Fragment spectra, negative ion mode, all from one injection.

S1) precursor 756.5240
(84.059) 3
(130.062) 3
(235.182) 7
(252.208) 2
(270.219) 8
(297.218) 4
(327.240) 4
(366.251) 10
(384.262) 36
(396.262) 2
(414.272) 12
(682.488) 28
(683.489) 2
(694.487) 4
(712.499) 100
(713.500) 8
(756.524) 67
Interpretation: The ion is C37H70N7O9-.
Annotated peaks: 756.524 C37H70N7O9- (precursor); 712.499 C35H66N7O8-; 682.488 C34H64N7O7-; 384.262 C18H34N5O4-; 327.240 C16H31N4O3-; 297.218 C16H29N2O3-; 270.219 C14H28N3O2-; 235.182 C14H23N2O-

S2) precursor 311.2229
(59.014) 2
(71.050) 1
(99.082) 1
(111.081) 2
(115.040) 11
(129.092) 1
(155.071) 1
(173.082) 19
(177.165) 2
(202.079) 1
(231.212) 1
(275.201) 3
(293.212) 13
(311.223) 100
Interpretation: The ion is C18H31O4-. Likely class: Fatty Acyls.
Annotated peaks: 311.223 C18H31O4- (precursor); 293.212 C18H29O3-; 275.201 C18H27O2-; 231.212 C17H27-; 177.165 C13H21-; 173.082 C8H13O4-; 155.071 C8H11O3-; 129.092 C7H13O2-; 115.040 C5H7O3-; 111.081 C7H11O-; 99.082 C6H11O-; 71.050 C4H7O-; 59.014 C2H3O2-

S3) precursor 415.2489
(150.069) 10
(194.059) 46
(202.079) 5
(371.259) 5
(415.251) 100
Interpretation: Likely formula C25H36O5 ([M-H]-, ion C25H35O5-). Likely class: Prenol lipids.
Structure candidates for C25H36O5 [M-H]-, most likely first: CC(=CCC1(C)C(=O)C(C)=C(O)C(C(=O)O)=C1C)CCC=C(C)CCC1OC1(C)C: 21%; COC(=O)C1=C(C)C(C)(CC=C(C)CCC=C(C)CCC2OC2(C)C)C(=O)C=C1O: 4%; CC1=C2OC3(CC2(C)C(C)=C(C(=O)O)C1=O)C(C)CCC1C(C)(C)C(O)CCC13C: 3%; other: 72%
Annotated peaks: 415.251 C25H35O5- (precursor); 371.259 C24H35O3-; 194.059 C10H10O4-•; 150.069 C9H10O2-•

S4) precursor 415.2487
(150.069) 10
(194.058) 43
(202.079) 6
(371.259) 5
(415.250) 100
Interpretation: Likely formula C25H36O5 ([M-H]-, ion C25H35O5-). Likely class: Prenol lipids.
Structure candidates for C25H36O5 [M-H]-, most likely first: CC(=CCC1(C)C(=O)C(C)=C(O)C(C(=O)O)=C1C)CCC=C(C)CCC1OC1(C)C: 21%; COC(=O)C1=C(C)C(C)(CC=C(C)CCC=C(C)CCC2OC2(C)C)C(=O)C=C1O: 4%; CC1=C2OC3(CC2(C)C(C)=C(C(=O)O)C1=O)C(C)CCC1C(C)(C)C(O)CCC13C: 3%; other: 72%
Annotated peaks: 415.250 C25H35O5- (precursor); 371.259 C24H35O3-; 194.058 C10H10O4-•; 150.069 C9H10O2-•

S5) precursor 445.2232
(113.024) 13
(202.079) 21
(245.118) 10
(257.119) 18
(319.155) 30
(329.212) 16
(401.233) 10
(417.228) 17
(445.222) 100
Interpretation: The ion is C25H33O7-.
Annotated peaks: 445.222 C25H33O7- (precursor); 417.228 C24H33O6-; 401.233 C24H33O5-; 329.212 C21H29O3-; 319.155 C18H23O5-; 257.119 C16H17O3-; 245.118 C15H17O3-; 113.024 C5H5O3-

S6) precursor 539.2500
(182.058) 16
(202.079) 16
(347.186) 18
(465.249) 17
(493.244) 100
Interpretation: The ion is C27H39O11-.
Annotated peaks: 493.244 C26H37O9-; 465.249 C25H37O8-; 347.186 C20H27O5-; 182.058 C9H10O4-•

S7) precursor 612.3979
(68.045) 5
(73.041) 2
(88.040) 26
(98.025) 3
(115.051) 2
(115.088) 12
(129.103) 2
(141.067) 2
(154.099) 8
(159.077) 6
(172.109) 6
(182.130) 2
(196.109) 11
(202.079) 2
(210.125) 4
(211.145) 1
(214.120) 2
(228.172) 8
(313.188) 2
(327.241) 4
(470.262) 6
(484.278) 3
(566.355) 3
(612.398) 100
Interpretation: Likely formula C30H55N5O8 ([M-H]-, ion C30H54N5O8-).
Structure candidates for C30H55N5O8 [M-H]-, most likely first: CCCCCCC(C)C(O)CC(=O)NCC(=O)NC(C(=O)NC(CC(C)C)C(=O)NC(C)C(=O)NC(C)C(=O)O)C(C)C (in silico): 16%; CCCCCCCCC(O)CC(=O)NCC(=O)NC(C(=O)NC(CC(C)C)C(=O)NC(C)C(=O)NC(C)C(=O)O)C(C)C (in silico): 3%; other: 81%
Annotated peaks: 612.398 C30H54N5O8- (precursor); 566.355 C28H48N5O7-; 484.278 C22H38N5O7-; 470.262 C21H36N5O7-; 327.241 C16H31N4O3-; 228.172 C11H22N3O2-; 214.120 C9H16N3O3-; 211.145 C11H19N2O2-; 210.125 C10H16N3O2-; 196.109 C9H14N3O2-; 182.130 C9H16N3O-; 172.109 C7H14N3O2-; 159.077 C6H11N2O3-; 154.099 C7H12N3O-; 141.067 C6H9N2O2-; 129.103 C6H13N2O-; 115.088 C5H11N2O-; 115.051 C4H7N2O2-; 98.025 C4H4NO2-; 88.040 C3H6NO2-; 73.041 C2H5N2O-

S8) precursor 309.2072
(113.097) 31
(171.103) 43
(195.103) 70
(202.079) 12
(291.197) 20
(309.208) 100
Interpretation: The ion is C18H29O4-. Likely class: Fatty Acyls.
Annotated peaks: 309.208 C18H29O4- (precursor); 291.197 C18H27O3-; 195.103 C11H15O3-; 171.103 C9H15O3-; 113.097 C7H13O-

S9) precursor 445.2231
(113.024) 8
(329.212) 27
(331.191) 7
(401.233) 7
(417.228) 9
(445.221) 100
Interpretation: The ion is C25H33O7-.
Annotated peaks: 445.221 C25H33O7- (precursor); 417.228 C24H33O6-; 401.233 C24H33O5-; 331.191 C20H27O4-; 329.212 C21H29O3-; 113.024 C5H5O3-

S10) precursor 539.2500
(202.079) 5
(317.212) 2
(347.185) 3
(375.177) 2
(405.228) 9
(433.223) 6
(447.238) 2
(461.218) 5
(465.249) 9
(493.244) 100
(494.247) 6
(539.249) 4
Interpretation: The ion is C27H39O11-.
Annotated peaks: 539.249 C27H39O11- (precursor); 493.244 C26H37O9-; 465.249 C25H37O8-; 461.218 C25H33O8-; 433.223 C24H33O7-; 405.228 C23H33O6-

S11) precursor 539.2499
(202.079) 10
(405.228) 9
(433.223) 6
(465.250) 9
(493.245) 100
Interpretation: The ion is C27H39O11-.
Annotated peaks: 493.245 C26H37O9-; 465.250 C25H37O8-; 433.223 C24H33O7-; 405.228 C23H33O6-

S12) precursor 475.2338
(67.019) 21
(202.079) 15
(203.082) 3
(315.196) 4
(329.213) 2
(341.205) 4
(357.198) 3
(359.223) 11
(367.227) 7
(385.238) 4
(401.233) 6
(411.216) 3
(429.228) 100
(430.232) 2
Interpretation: The ion is C26H35O8-.
Annotated peaks: 429.228 C25H33O6-; 401.233 C24H33O5-; 367.227 C24H31O3-; 359.223 C22H31O4-; 315.196 C20H27O3-; 67.019 C4H3O-

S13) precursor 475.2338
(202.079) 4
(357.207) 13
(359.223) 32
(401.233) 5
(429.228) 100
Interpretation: The ion is C26H35O8-.
Annotated peaks: 429.228 C25H33O6-; 401.233 C24H33O5-; 359.223 C22H31O4-; 357.207 C22H29O4-

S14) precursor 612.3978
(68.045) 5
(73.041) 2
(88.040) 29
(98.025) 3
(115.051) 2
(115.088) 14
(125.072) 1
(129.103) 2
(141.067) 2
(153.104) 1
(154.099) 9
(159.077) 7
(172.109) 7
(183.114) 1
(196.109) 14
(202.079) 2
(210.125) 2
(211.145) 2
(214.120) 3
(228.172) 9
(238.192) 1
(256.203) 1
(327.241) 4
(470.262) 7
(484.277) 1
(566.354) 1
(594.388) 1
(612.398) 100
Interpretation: The ion is C30H54N5O8-.
Annotated peaks: 612.398 C30H54N5O8- (precursor); 594.388 C30H52N5O7-; 484.277 C22H38N5O7-; 470.262 C21H36N5O7-; 327.241 C16H31N4O3-; 256.203 C13H26N3O2-; 228.172 C11H22N3O2-; 214.120 C9H16N3O3-; 211.145 C11H19N2O2-; 210.125 C10H16N3O2-; 196.109 C9H14N3O2-; 172.109 C7H14N3O2-; 159.077 C6H11N2O3-; 154.099 C7H12N3O-; 153.104 C8H13N2O-; 141.067 C6H9N2O2-; 129.103 C6H13N2O-; 115.088 C5H11N2O-; 115.051 C4H7N2O2-; 98.025 C4H4NO2-; 88.040 C3H6NO2-; 73.041 C2H5N2O-

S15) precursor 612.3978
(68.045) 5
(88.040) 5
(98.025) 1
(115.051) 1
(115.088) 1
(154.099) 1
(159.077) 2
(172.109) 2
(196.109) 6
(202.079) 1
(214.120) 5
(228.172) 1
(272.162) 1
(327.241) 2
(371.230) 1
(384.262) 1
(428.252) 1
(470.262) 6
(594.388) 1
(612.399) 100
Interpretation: The ion is C30H54N5O8-.
Annotated peaks: 612.399 C30H54N5O8- (precursor); 594.388 C30H52N5O7-; 470.262 C21H36N5O7-; 428.252 C19H34N5O6-; 384.262 C18H34N5O4-; 371.230 C17H31N4O5-; 327.241 C16H31N4O3-; 272.162 C12H22N3O4-; 228.172 C11H22N3O2-; 214.120 C9H16N3O3-; 196.109 C9H14N3O2-; 172.109 C7H14N3O2-; 159.077 C6H11N2O3-; 154.099 C7H12N3O-; 115.088 C5H11N2O-; 115.051 C4H7N2O2-; 98.025 C4H4NO2-; 88.040 C3H6NO2-

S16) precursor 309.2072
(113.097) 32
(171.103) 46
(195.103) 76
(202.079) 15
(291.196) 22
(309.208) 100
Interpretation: The ion is C18H29O4-. Likely class: Fatty Acyls.
Annotated peaks: 309.208 C18H29O4- (precursor); 291.196 C18H27O3-; 195.103 C11H15O3-; 171.103 C9H15O3-; 113.097 C7H13O-

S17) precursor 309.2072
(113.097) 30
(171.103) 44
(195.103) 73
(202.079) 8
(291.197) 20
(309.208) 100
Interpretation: The ion is C18H29O4-. Likely class: Fatty Acyls.
Annotated peaks: 309.208 C18H29O4- (precursor); 291.197 C18H27O3-; 195.103 C11H15O3-; 171.103 C9H15O3-; 113.097 C7H13O-

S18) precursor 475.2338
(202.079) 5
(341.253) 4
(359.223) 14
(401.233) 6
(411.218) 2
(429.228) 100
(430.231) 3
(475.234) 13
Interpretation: The ion is C26H35O8-.
Annotated peaks: 475.234 C26H35O8- (precursor); 429.228 C25H33O6-; 401.233 C24H33O5-; 359.223 C22H31O4-

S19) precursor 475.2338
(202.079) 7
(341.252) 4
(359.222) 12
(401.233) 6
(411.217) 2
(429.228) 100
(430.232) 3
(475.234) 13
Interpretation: The ion is C26H35O8-.
Annotated peaks: 475.234 C26H35O8- (precursor); 429.228 C25H33O6-; 401.233 C24H33O5-; 359.222 C22H31O4-

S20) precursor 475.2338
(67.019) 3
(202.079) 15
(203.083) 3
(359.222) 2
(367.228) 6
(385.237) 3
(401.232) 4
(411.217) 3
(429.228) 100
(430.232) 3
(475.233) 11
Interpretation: The ion is C26H35O8-.
Annotated peaks: 475.233 C26H35O8- (precursor); 429.228 C25H33O6-; 367.228 C24H31O3-

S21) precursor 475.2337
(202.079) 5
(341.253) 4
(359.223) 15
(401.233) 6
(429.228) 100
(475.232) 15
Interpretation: The ion is C26H35O8-.
Annotated peaks: 475.232 C26H35O8- (precursor); 429.228 C25H33O6-; 401.233 C24H33O5-; 359.223 C22H31O4-

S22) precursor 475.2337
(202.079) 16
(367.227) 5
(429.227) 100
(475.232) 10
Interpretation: The ion is C26H35O8-.
Annotated peaks: 475.232 C26H35O8- (precursor); 429.227 C25H33O6-; 367.227 C24H31O3-
